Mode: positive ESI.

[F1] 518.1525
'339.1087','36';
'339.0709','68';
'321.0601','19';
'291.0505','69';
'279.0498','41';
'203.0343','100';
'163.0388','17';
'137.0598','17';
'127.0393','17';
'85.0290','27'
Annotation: Likely formula C21H24O14 ([M+NH4]+, ion C21H28NO14+). RT 3.3 min.
Peak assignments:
  339.1087: C16H19O8+
  339.0709: C15H15O9+
  321.0601: C15H13O8+
  291.0505: C14H11O7+
  279.0498: C13H11O7+
  203.0343: C11H7O4+
  163.0388: C9H7O3+
  137.0598: C8H9O2+
  127.0393: C6H7O3+
  85.0290: C4H5O2+

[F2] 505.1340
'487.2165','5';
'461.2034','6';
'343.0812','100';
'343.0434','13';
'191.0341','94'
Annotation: Likely formula C24H24O12 ([M+H]+, ion C24H25O12+). Class: Flavonoids. RT 3.7 min.
Chance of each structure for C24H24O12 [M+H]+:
  O=c1ccc2c(OC3OC(CO)C(O)C(O)C3O)cc3c(c2o1)CC(O)C(c1ccc(O)c(O)c1)O3 (in silico): 0.07
  O=c1ccc2c3c(c(OC4OC(CO)C(O)C(O)C4O)cc2o1)CC(O)C(c1ccc(O)c(O)c1)O3 (in silico): 0.03
  none of these: 0.90
Peak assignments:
  343.0812: C18H15O7+
  343.0434: C17H11O8+
  191.0341: C10H7O4+

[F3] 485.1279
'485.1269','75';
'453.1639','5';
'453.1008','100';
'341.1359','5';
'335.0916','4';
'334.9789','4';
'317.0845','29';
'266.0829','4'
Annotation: Likely formula C19H26O13 ([M+Na]+, ion C19H26NaO13+). RT 4.0 min.
Peak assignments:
  485.1269: C19H26NaO13+ precursor
  453.1008: C18H22NaO12+ (CH4O lost)
  317.0845: C11H18NaO9+

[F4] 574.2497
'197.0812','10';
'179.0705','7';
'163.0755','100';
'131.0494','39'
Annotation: The ion is C26H40NO13+. Another ion of the same compound would help confirm this. RT 4.0 min.
Peak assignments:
  197.0812: C10H13O4+
  179.0705: C10H11O3+
  163.0755: C10H11O2+
  131.0494: C9H7O+

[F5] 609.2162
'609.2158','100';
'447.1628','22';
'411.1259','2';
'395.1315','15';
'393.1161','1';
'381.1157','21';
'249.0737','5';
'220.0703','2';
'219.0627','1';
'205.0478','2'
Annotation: Likely formula C27H38O14 ([M+Na]+, ion C27H38NaO14+). Class: Lignan glycosides. RT 4.0 min.
Peak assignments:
  609.2158: C27H38NaO14+ precursor
  447.1628: C21H28NaO9+
  411.1259: C17H24NaO10+
  395.1315: C17H24NaO9+
  393.1161: C17H22NaO9+
  381.1157: C16H22NaO9+
  249.0737: C11H14NaO5+
  220.0703: C10H13NaO4+•
  219.0627: C10H12NaO4+
  205.0478: C9H10NaO4+

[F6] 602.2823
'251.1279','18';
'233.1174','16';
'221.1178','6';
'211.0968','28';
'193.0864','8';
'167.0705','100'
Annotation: Likely formula C28H40O13 ([M+NH4]+, ion C28H44NO13+). RT 4.6 min.
Chance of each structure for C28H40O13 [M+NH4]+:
  COc1cc(CCCO)cc(OC)c1OC(CO)Cc1cc(OC)c(OC2OC(CO)C(O)C(O)C2O)c(OC)c1: 0.14
  COc1cc(CC(COC2OC(CO)C(O)C(O)C2O)Oc2c(OC)cc(CCCO)cc2OC)cc(OC)c1O (in silico): 0.05
  COc1cc(CC(CO)C(COC2OC(CO)C(O)C(O)C2O)Cc2cc(OC)c(O)c(OC)c2)cc(OC)c1O: 0.03
  none of these: 0.78
Peak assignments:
  251.1279: C14H19O4+
  233.1174: C14H17O3+
  221.1178: C13H17O3+
  211.0968: C11H15O4+
  193.0864: C11H13O3+
  167.0705: C9H11O3+

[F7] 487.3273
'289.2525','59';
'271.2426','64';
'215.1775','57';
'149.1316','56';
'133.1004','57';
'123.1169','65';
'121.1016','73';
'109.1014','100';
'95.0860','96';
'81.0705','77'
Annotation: Ion formula probably C26H47O8+. RT 4.7 min.
Peak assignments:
  289.2525: C20H33O+
  133.1004: C10H13+
  123.1169: C9H15+
  121.1016: C9H13+
  109.1014: C8H13+
  95.0860: C7H11+
  81.0705: C6H9+

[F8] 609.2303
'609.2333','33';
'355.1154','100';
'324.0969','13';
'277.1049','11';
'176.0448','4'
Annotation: Likely formula C31H38O11 ([M+Na]+, ion C31H38NaO11+). RT 4.7 min.
Peak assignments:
  609.2333: C31H38NaO11+ precursor
  355.1154: C18H20NaO6+
  324.0969: C17H17NaO5+•
  277.1049: C13H18NaO5+

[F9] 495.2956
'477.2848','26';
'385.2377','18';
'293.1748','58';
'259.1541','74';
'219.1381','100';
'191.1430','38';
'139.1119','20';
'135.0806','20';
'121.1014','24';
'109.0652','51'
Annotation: The ion is C27H43O8+. RT 4.9 min.
Peak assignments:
  477.2848: C27H41O7+ (H2O lost)
  385.2377: C24H33O4+
  293.1748: C17H25O4+
  259.1541: C13H23O5+
  219.1381: C14H19O2+
  191.1430: C13H19O+
  139.1119: C9H15O+
  135.0806: C9H11O+
  121.1014: C9H13+
  109.0652: C7H9O+

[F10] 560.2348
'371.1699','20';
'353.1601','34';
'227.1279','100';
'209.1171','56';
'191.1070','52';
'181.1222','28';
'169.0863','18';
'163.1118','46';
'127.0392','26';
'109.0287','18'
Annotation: Likely formula C25H34O13 ([M+NH4]+, ion C25H38NO13+). RT 5.2 min.
Peak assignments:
  371.1699: C18H27O8+
  353.1601: C18H25O7+
  227.1279: C12H19O4+
  209.1171: C12H17O3+
  191.1070: C12H15O2+
  181.1222: C11H17O2+
  169.0863: C9H13O3+
  163.1118: C11H15O+
  127.0392: C6H7O3+
  109.0287: C6H5O2+

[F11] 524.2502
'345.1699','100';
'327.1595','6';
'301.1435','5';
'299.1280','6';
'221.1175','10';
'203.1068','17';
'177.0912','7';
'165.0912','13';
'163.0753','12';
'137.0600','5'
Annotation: Likely formula C26H34O10 ([M+NH4]+, ion C26H38NO10+). Class: 2-arylbenzofuran flavonoids. RT 5.2 min.
Peak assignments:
  345.1699: C20H25O5+
  327.1595: C20H23O4+
  301.1435: C18H21O4+
  299.1280: C18H19O4+
  221.1175: C13H17O3+
  203.1068: C13H15O2+
  177.0912: C11H13O2+
  165.0912: C10H13O2+
  163.0753: C10H11O2+
  137.0600: C8H9O2+

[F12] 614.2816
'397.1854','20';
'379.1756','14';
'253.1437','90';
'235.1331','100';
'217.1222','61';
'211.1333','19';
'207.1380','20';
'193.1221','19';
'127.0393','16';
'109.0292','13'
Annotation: Likely formula C29H40O13 ([M+NH4]+, ion C29H44NO13+). RT 5.3 min.
Peak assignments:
  397.1854: C20H29O8+
  379.1756: C20H27O7+
  253.1437: C14H21O4+
  235.1331: C14H19O3+
  217.1222: C14H17O2+
  211.1333: C12H19O3+
  207.1380: C13H19O2+
  193.1221: C12H17O2+
  127.0393: C6H7O3+
  109.0292: C6H5O2+

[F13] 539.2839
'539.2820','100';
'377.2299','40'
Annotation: Likely formula C26H44O10 ([M+Na]+, ion C26H44NaO10+). RT 5.3 min.
Peak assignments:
  539.2820: C26H44NaO10+ precursor
  377.2299: C20H34NaO5+

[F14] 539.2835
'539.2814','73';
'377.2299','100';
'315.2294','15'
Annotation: The ion is C26H44NaO10+. RT 5.7 min.
Peak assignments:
  539.2814: C26H44NaO10+ precursor
  377.2299: C20H34NaO5+
  315.2294: C19H32NaO2+

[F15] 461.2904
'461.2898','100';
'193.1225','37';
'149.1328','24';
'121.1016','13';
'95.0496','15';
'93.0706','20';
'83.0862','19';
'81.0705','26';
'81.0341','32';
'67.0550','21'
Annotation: Ion formula probably C27H41O6+. RT 5.8 min.
Peak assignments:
  461.2898: C27H41O6+ precursor
  193.1225: C12H17O2+
  149.1328: C11H17+
  121.1016: C9H13+
  95.0496: C6H7O+
  93.0706: C7H9+
  83.0862: C6H11+
  81.0705: C6H9+
  81.0341: C5H5O+
  67.0550: C5H7+

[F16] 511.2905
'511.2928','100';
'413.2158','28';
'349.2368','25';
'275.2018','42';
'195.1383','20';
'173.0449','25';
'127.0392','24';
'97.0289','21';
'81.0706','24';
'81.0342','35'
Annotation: Ion formula probably C27H43O9+. RT 5.9 min.
Peak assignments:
  511.2928: C27H43O9+ precursor
  413.2158: C21H33O8+ (C6H10O lost)
  349.2368: C21H33O4+
  275.2018: C18H27O2+
  195.1383: C12H19O2+
  173.0449: C7H9O5+
  127.0392: C6H7O3+
  97.0289: C5H5O2+
  81.0706: C6H9+
  81.0342: C5H5O+

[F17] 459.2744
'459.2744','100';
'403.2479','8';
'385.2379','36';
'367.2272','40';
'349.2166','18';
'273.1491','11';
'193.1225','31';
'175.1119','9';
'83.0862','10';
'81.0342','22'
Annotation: The ion is C27H39O6+. RT 5.9 min.
Peak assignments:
  459.2744: C27H39O6+ precursor
  403.2479: C24H35O5+ (C3H4O lost)
  385.2379: C24H33O4+ (C3H6O2 lost)
  367.2272: C24H31O3+ (C3H8O3 lost)
  349.2166: C24H29O2+
  273.1491: C17H21O3+
  193.1225: C12H17O2+
  175.1119: C12H15O+
  83.0862: C6H11+
  81.0342: C5H5O+

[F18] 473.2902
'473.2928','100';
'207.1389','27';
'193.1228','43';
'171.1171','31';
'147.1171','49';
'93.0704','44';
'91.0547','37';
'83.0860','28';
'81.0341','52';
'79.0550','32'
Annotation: The ion is C28H41O6+. RT 5.9 min.
Peak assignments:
  473.2928: C28H41O6+ precursor
  207.1389: C13H19O2+
  193.1228: C12H17O2+
  171.1171: C13H15+
  147.1171: C11H15+
  93.0704: C7H9+
  91.0547: C7H7+
  83.0860: C6H11+
  81.0341: C5H5O+
  79.0550: C6H7+

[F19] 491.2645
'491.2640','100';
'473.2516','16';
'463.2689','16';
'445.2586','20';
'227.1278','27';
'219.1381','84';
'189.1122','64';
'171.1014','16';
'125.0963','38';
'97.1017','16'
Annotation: Ion formula probably C27H39O8+. RT 6.0 min.
Peak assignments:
  491.2640: C27H39O8+ precursor
  473.2516: C27H37O7+ (H2O lost)
  463.2689: C26H39O7+ (CO lost)
  445.2586: C26H37O6+ (CH2O2 lost)
  227.1278: C12H19O4+
  219.1381: C14H19O2+
  189.1122: C9H17O4+
  171.1014: C9H15O3+
  125.0963: C8H13O+
  97.1017: C7H13+

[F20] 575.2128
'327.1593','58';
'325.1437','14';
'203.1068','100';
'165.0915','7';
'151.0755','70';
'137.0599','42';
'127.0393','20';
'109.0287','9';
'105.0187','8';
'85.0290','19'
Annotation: The ion is C29H35O12+. RT 6.0 min.
Peak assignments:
  327.1593: C20H23O4+
  325.1437: C20H21O4+
  203.1068: C13H15O2+
  165.0915: C10H13O2+
  151.0755: C9H11O2+
  137.0599: C8H9O2+
  127.0393: C6H7O3+
  109.0287: C6H5O2+
  105.0187: C3H5O4+
  85.0290: C4H5O2+

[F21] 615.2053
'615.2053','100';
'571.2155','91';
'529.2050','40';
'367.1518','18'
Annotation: Likely formula C29H36O13 ([M+Na]+, ion C29H36NaO13+). RT 6.0 min.
Peak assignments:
  615.2053: C29H36NaO13+ precursor
  571.2155: C28H36NaO11+ (CO2 lost)
  529.2050: C26H34NaO10+ (C3H2O3 lost)
  367.1518: C20H24NaO5+

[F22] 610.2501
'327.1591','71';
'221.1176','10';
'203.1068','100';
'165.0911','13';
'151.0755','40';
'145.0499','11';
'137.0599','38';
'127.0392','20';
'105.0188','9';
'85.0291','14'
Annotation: Likely formula C29H36O13 ([M+NH4]+, ion C29H40NO13+). Class: Lignan glycosides. RT 6.0 min.
Peak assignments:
  327.1591: C20H23O4+
  221.1176: C13H17O3+
  203.1068: C13H15O2+
  165.0911: C10H13O2+
  151.0755: C9H11O2+
  145.0499: C6H9O4+
  137.0599: C8H9O2+
  127.0392: C6H7O3+
  105.0188: C3H5O4+
  85.0291: C4H5O2+

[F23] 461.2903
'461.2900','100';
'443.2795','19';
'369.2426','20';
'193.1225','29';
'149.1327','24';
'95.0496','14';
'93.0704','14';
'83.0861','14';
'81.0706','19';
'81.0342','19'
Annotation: Ion formula probably C27H41O6+. RT 6.3 min.
Peak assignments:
  461.2900: C27H41O6+ precursor
  443.2795: C27H39O5+ (H2O lost)
  369.2426: C24H33O3+ (C3H8O3 lost)
  193.1225: C12H17O2+
  149.1327: C11H17+
  95.0496: C6H7O+
  93.0704: C7H9+
  83.0861: C6H11+
  81.0706: C6H9+
  81.0342: C5H5O+

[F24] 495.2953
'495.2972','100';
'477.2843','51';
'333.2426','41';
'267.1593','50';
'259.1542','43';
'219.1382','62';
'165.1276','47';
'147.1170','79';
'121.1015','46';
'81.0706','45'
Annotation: The ion is C27H43O8+. RT 6.3 min.
Peak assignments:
  495.2972: C27H43O8+ precursor
  477.2843: C27H41O7+ (H2O lost)
  333.2426: C21H33O3+
  267.1593: C15H23O4+
  259.1542: C13H23O5+
  219.1382: C14H19O2+
  165.1276: C11H17O+
  147.1170: C11H15+
  121.1015: C9H13+
  81.0706: C6H9+

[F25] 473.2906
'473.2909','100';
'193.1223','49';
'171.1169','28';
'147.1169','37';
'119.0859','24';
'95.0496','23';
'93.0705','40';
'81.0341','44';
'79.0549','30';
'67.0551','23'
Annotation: The ion is C28H41O6+. RT 6.4 min.
Peak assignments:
  473.2909: C28H41O6+ precursor
  193.1223: C12H17O2+
  171.1169: C13H15+
  147.1169: C11H15+
  119.0859: C9H11+
  95.0496: C6H7O+
  93.0705: C7H9+
  81.0341: C5H5O+
  79.0549: C6H7+
  67.0551: C5H7+

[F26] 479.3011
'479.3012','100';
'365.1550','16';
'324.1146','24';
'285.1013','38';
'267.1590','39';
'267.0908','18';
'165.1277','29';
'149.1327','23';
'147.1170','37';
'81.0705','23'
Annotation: The ion is C27H43O7+. RT 6.7 min.
Peak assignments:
  479.3012: C27H43O7+ precursor
  267.1590: C15H23O4+
  165.1277: C11H17O+
  149.1327: C11H17+
  147.1170: C11H15+
  81.0705: C6H9+

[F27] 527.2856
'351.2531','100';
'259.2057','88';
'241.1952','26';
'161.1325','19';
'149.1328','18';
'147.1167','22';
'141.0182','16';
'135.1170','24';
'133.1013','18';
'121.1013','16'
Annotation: The ion is C27H43O10+. RT 6.9 min.
Peak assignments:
  351.2531: C21H35O4+
  259.2057: C18H27O+
  241.1952: C18H25+
  161.1325: C12H17+
  149.1328: C11H17+
  147.1167: C11H15+
  141.0182: C6H5O4+
  135.1170: C10H15+
  133.1013: C10H13+
  121.1013: C9H13+

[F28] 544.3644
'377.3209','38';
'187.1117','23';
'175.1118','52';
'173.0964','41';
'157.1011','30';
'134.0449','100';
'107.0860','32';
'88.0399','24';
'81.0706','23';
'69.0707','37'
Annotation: Likely formula C32H49NO6 ([M+H]+, ion C32H50NO6+). RT 7.6 min.
Peak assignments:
  377.3209: C28H41+
  187.1117: C13H15O+
  175.1118: C12H15O+
  173.0964: C12H13O+
  157.1011: C12H13+
  134.0449: C4H8NO4+
  107.0860: C8H11+
  88.0399: C3H6NO2+
  81.0706: C6H9+
  69.0707: C5H9+

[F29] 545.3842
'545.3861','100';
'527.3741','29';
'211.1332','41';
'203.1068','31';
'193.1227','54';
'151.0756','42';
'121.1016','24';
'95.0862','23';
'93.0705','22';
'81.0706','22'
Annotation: The ion is C33H53O6+. RT 7.8 min.
Peak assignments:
  545.3861: C33H53O6+ precursor
  527.3741: C33H51O5+ (H2O lost)
  211.1332: C12H19O3+
  203.1068: C13H15O2+
  193.1227: C12H17O2+
  151.0756: C9H11O2+
  121.1016: C9H13+
  95.0862: C7H11+
  93.0705: C7H9+
  81.0706: C6H9+

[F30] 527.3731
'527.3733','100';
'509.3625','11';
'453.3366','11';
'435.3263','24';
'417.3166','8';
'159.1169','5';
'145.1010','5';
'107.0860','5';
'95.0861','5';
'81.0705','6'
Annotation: The ion is C33H51O5+. RT 8.0 min.
Peak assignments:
  527.3733: C33H51O5+ precursor
  509.3625: C33H49O4+ (H2O lost)
  453.3366: C30H45O3+ (C3H6O2 lost)
  435.3263: C30H43O2+ (C3H8O3 lost)
  417.3166: C30H41O+
  159.1169: C12H15+
  145.1010: C11H13+
  107.0860: C8H11+
  95.0861: C7H11+
  81.0705: C6H9+

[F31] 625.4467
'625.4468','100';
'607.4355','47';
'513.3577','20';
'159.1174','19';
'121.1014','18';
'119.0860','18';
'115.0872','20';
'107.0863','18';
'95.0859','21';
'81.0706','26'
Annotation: Ion formula probably C39H61O6+. RT 8.0 min.
Peak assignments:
  625.4468: C39H61O6+ precursor
  607.4355: C39H59O5+ (H2O lost)
  513.3577: C32H49O5+
  159.1174: C12H15+
  121.1014: C9H13+
  119.0860: C9H11+
  107.0863: C8H11+
  95.0859: C7H11+
  81.0706: C6H9+

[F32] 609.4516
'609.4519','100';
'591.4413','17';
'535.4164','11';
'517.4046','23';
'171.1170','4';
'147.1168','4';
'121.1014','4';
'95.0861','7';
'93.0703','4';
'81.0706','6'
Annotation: Ion formula probably C39H61O5+. RT 8.0 min.
Peak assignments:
  609.4519: C39H61O5+ precursor
  591.4413: C39H59O4+ (H2O lost)
  535.4164: C36H55O3+ (C3H6O2 lost)
  517.4046: C36H53O2+ (C3H8O3 lost)
  171.1170: C13H15+
  147.1168: C11H15+
  121.1014: C9H13+
  95.0861: C7H11+
  93.0703: C7H9+
  81.0706: C6H9+

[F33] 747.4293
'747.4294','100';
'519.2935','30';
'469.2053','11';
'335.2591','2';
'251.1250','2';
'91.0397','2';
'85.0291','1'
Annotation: Likely formula C39H64O12 ([M+Na]+, ion C39H64NaO12+). RT 8.2 min.
Peak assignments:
  747.4294: C39H64NaO12+ precursor
  335.2591: C21H35O3+
  251.1250: C12H20NaO4+
  91.0397: C3H7O3+
  85.0291: C4H5O2+

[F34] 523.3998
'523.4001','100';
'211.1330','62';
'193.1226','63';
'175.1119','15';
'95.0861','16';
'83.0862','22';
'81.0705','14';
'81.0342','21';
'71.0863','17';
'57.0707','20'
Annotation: The ion is C31H55O6+. RT 8.4 min.
Peak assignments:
  523.4001: C31H55O6+ precursor
  211.1330: C12H19O3+
  193.1226: C12H17O2+
  175.1119: C12H15O+
  95.0861: C7H11+
  83.0862: C6H11+
  81.0705: C6H9+
  81.0342: C5H5O+
  71.0863: C5H11+
  57.0707: C4H9+

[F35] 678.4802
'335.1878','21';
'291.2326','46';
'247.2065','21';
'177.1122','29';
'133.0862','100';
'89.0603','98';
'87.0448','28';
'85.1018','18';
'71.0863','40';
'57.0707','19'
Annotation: The ion is C35H68NO11+. Class: Phenol ethers. RT 8.5 min.
Peak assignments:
  335.1878: C22H25NO2+•
  291.2326: C19H31O2+
  247.2065: C17H27O+
  177.1122: C8H17O4+
  133.0862: C6H13O3+
  89.0603: C4H9O2+
  87.0448: C4H7O2+
  85.1018: C6H13+
  71.0863: C5H11+
  57.0707: C4H9+

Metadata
Organism: Quercus rubra
Mass spectrometer: Orbitrap Fusion
Setting: botanical garden, adult live plants
Material: leaf
Title: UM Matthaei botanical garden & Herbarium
Keywords: Plant peptides
